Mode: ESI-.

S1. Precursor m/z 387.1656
59.014, 100 C2H3O2- | 93.071, 14 C7H9- | 322.689, 12
ID: Ion formula C18H27O9-; adduct and structure open. (p = 0.92). Elutes at 129 s. CE 30.

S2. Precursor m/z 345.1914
59.014, 100 C2H3O2- | 87.009, 26 C3H3O3- | 98.931, 15 | 113.061, 26 C6H9O2-
ID: Ion formula C17H29O7-; adduct and structure open. (p = 0.97). Elutes at 129 s. CE 30.

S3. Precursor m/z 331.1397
59.014, 100 C2H3O2- | 61.988, 12 | 87.009, 12 C3H3O3- | 158.824, 7 | 194.193, 7 | 271.119, 18 C13H19O6-
ID: Ion formula C15H23O8-; adduct and structure open. (p = 0.99). Elutes at 130 s. CE 30.

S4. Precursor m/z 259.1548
57.034, 11 C3H5O- | 59.014, 59 C2H3O2- | 87.009, 100 C3H3O3- | 87.045, 12 C4H7O2- | 93.067, 12 | 95.051, 14 C6H7O- | 99.045, 24 C5H7O2- | 111.081, 13 C7H11O- | 119.913, 11 | 259.154, 25 precursor
ID: Ion formula C13H23O5-; adduct and structure open. (p = 1.00). Elutes at 130 s. CE 30.

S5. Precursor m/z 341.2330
59.014, 91 C2H3O2- | 87.009, 47 C3H3O3- | 295.232, 42 | 341.233, 100 precursor
ID: Ion formula C19H33O5-; adduct and structure open. (p = 0.98). Elutes at 130 s. CE 30.

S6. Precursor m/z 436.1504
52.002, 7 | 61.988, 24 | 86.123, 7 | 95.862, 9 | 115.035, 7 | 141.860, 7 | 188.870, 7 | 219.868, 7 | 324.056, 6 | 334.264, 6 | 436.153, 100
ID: Unknown. Elutes at 131 s. CE 30.

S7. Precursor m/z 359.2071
59.014, 100 C2H3O2- | 59.040, 13 | 73.030, 14 C3H5O2- | 73.917, 12 | 87.009, 18 C3H3O3- | 199.954, 12 | 315.234, 15
ID: Ion formula C18H31O7-; adduct and structure open. (p = 0.94). Elutes at 131 s. CE 30.

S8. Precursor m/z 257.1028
57.035, 58 C3H5O- | 59.014, 75 C2H3O2- | 87.009, 87 C3H3O3- | 87.046, 44 C4H7O2- | 93.922, 40 | 111.045, 57 C6H7O2- | 137.061, 62 C8H9O2- | 153.093, 48 C9H13O2- | 155.072, 62 C8H11O3- | 185.115, 36 | 195.105, 43 | 213.116, 40 | 239.092, 44 C12H15O5- | 257.104, 100 precursor
ID: Ion formula C12H17O6-; adduct and structure open. (p = 0.99). Elutes at 131 s. CE 30.

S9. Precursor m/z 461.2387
59.014, 100 C2H3O2- | 64.024, 21 | 87.009, 33 C3H3O3- | 99.046, 21 C5H7O2- | 145.052, 21 | 150.945, 19 | 156.064, 20 | 261.773, 19 | 301.881, 21 | 442.984, 19
ID: Ion formula C22H37O10-; adduct and structure open. (p = 0.95). Elutes at 132 s. CE 30.

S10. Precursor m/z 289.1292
57.035, 14 C3H5O- | 59.014, 100 C2H3O2- | 87.008, 18 C3H3O3- | 97.066, 22 C6H9O- | 113.061, 19 C6H9O2- | 116.048, 16 | 278.057, 13 | 289.129, 34 precursor
ID: Best ion formula, uncertain: C13H21O7-. (p = 0.82). Elutes at 133 s. CE 30.

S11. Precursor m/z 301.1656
59.014, 100 C2H3O2- | 87.009, 27 C3H3O3- | 87.045, 33 C4H7O2- | 113.061, 21 C6H9O2- | 208.024, 19 | 250.212, 18 | 301.165, 43 precursor
ID: Ion formula C15H25O6-; adduct and structure open. (p = 0.99). Elutes at 134 s. CE 30.

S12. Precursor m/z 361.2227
59.014, 100 C2H3O2- | 97.862, 21 | 239.218, 20 | 347.261, 26
ID: Ion formula C18H33O7-; adduct and structure open. (p = 0.94). Elutes at 138 s. CE 30.

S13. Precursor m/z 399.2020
59.014, 100 C2H3O2- | 87.009, 33 C3H3O3- | 125.038, 28 | 218.160, 31 | 356.106, 28
ID: Ion formula C20H31O8-; adduct and structure open. (p = 0.93). Elutes at 140 s. CE 30.

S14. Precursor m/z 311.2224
59.014, 28 C2H3O2- | 223.207, 38 C15H27O- | 249.223, 35 C17H29O- | 295.084, 27 | 311.222, 100 precursor
ID: Ion formula C18H31O4-; adduct and structure open. (p = 0.98). Elutes at 143 s. CE 30.

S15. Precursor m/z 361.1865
59.014, 100 C2H3O2- | 87.009, 28 C3H3O3- | 108.025, 18 | 113.061, 23 C6H9O2- | 120.060, 17
ID: Ion formula C17H29O8-; adduct and structure open. (p = 0.94). Elutes at 144 s. CE 30.

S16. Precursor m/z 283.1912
83.050, 56 C5H7O- | 99.045, 67 C5H7O2- | 102.926, 41 | 120.138, 42 | 201.027, 38 | 283.191, 100 precursor
ID: Ion formula C16H27O4-; adduct and structure open. (p = 0.97). Elutes at 144 s. CE 30.

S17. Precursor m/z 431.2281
57.034, 22 C3H5O- | 59.014, 100 C2H3O2- | 87.009, 31 C3H3O3- | 97.066, 19 C6H9O- | 99.045, 22 C5H7O2- | 295.808, 19
ID: Ion formula C21H35O9-; adduct and structure open. (p = 0.98). Elutes at 147 s. CE 30.

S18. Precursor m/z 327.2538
59.014, 52 C2H3O2- | 75.031, 20 | 87.009, 21 C3H3O3- | 132.912, 20 | 309.244, 25 C19H33O3- | 327.256, 100 precursor
ID: Ion formula C19H35O4-; adduct and structure open. (p = 0.96). Elutes at 151 s. CE 30.

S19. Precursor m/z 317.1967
57.035, 13 C3H5O- | 59.014, 100 C2H3O2- | 97.066, 11 C6H9O- | 99.045, 41 C5H7O2- | 106.057, 12 | 127.039, 11 C6H7O3- | 127.077, 13 C7H11O2- | 176.948, 10 | 235.973, 22 | 257.138, 14
ID: Ion formula C16H29O6-; adduct and structure open. (p = 0.93). Elutes at 153 s. CE 30.

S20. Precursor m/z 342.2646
59.014, 100 C2H3O2-
ID: Ion formula C19H36NO4-; adduct and structure open. (p = 0.96). Elutes at 155 s. CE 30.

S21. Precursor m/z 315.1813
59.014, 100 C2H3O2- | 87.009, 34 C3H3O3- | 97.065, 12 C6H9O- | 294.194, 14 | 315.184, 26 precursor
ID: Ion formula C16H27O6-; adduct and structure open. (p = 0.99). Elutes at 156 s. CE 30.

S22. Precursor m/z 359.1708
59.014, 100 C2H3O2- | 87.009, 21 C3H3O3- | 97.066, 15 C6H9O- | 112.018, 11 | 119.103, 11 | 176.872, 11 | 259.304, 11
ID: Ion formula C17H27O8-; adduct and structure open. (p = 0.97). Elutes at 160 s. CE 30.

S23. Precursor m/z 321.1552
59.014, 100 C2H3O2- | 74.961, 34 | 113.061, 46 C6H9O2-
ID: Ion formula C14H25O8-; adduct and structure open. (p = 0.97). Elutes at 161 s. CE 30.

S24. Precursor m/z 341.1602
59.014, 100 C2H3O2- | 133.978, 6 | 212.064, 6 | 243.799, 5 | 320.225, 5
ID: Ion formula C17H25O7-; adduct and structure open. (p = 0.90). Elutes at 161 s. CE 30.

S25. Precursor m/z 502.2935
305.249, 100 C20H33O2- | 306.254, 4
ID: Level 3: LPE 20:3 | C25H46NO7P | [M-H]-. Elutes at 168 s. CE 30.

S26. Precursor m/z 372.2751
59.014, 100 C2H3O2- | 94.030, 21 C5H4NO- | 310.209, 22 | 312.253, 56 | 357.014, 24
ID: Ion formula C20H38NO5-; adduct and structure open. (p = 0.98). Elutes at 172 s. CE 30.

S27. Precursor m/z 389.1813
55.020, 6 C3H3O- | 57.035, 7 C3H5O- | 59.014, 100 C2H3O2- | 87.009, 21 C3H3O3- | 230.219, 6 | 230.891, 6 | 324.350, 5 | 348.344, 7
ID: Ion formula C18H29O9-; adduct and structure open. (p = 0.99). Elutes at 177 s. CE 30.

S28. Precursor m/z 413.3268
59.014, 100 C2H3O2- | 64.010, 25 | 76.927, 24 | 87.009, 28 C3H3O3- | 329.911, 25 | 395.318, 33
ID: Ion formula C24H45O5-; adduct and structure open. (p = 0.98). Elutes at 184 s. CE 30.

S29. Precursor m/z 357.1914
59.014, 100 C2H3O2- | 60.017, 6 | 87.009, 6 C3H3O3- | 275.202, 8
ID: Ion formula C18H29O7-; adduct and structure open. (p = 0.99). Elutes at 189 s. CE 30.

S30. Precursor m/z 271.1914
52.040, 26 | 59.014, 100 C2H3O2- | 73.030, 28 C3H5O2- | 87.009, 50 C3H3O3- | 138.011, 24 | 227.129, 32 C12H19O4- | 271.191, 97 precursor
ID: Ion formula C15H27O4-; adduct and structure open. (p = 1.00). Elutes at 190 s. CE 30.

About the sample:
MS platform: Thermo Orbitrap ID-X Tribrid
Preparation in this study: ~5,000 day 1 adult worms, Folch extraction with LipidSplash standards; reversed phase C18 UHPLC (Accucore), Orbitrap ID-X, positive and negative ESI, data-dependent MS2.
Run type: pooled QC
Method: negative mode lipidomics, C18
This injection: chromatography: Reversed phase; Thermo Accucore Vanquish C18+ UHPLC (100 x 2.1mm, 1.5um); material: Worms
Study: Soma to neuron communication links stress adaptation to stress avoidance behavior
